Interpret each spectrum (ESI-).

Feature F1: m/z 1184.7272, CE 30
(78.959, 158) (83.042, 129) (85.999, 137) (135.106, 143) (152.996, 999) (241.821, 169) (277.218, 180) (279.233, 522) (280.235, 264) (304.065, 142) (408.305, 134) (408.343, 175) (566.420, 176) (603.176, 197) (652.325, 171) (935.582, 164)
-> Not annotated. RT = 725 s

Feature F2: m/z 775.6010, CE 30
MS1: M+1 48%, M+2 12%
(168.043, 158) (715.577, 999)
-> Lipid SM 36:1;O2 (C41H83N2O6P, [M+HCOO]-); chains and positions are not fixed. (p = 0.96). RT = 725 s.
Peak assignments: 168.043 = C4H11NO4P-; 715.577 = C40H80N2O6P- loss of C2H4O2

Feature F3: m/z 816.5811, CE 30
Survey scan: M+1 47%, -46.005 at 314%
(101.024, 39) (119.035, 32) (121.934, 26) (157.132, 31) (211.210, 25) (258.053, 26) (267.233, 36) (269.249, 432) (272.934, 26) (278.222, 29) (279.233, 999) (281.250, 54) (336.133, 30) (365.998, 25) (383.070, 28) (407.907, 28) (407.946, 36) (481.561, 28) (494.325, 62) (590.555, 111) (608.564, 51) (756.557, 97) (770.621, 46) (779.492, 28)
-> Head-group and chain ions give phosphatidylcholine: PC 17:0_18:2, C43H82NO8P, [M+HCOO]-. Double-bond positions are not determined. RT = 726 s.
Peak assignments: 269.249 = C17H33O2-; 279.233 = C18H31O2-; 494.325 = C24H49NO7P-; 608.564 = C38H74NO4-; 756.557 = C42H79NO8P- loss of C2H4O2

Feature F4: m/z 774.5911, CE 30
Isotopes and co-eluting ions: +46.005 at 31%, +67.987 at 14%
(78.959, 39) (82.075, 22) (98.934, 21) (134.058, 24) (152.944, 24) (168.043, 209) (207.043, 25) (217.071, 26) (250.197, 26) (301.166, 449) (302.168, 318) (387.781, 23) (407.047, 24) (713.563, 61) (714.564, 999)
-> Unknown. RT = 726 s

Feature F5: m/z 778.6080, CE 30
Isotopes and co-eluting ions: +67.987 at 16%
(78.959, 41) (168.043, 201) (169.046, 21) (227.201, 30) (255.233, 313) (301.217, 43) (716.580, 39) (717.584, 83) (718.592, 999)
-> No annotation. RT = 726 s

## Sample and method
Source: Helicoverpa armigera
Acquired on: Thermo Fusion Tribrid Orbitrap
Time: mid response (12-24 h)
Material: whole larvae
Method: negative mode
Treatment: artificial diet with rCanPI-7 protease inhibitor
Medium: artificial diet
Sample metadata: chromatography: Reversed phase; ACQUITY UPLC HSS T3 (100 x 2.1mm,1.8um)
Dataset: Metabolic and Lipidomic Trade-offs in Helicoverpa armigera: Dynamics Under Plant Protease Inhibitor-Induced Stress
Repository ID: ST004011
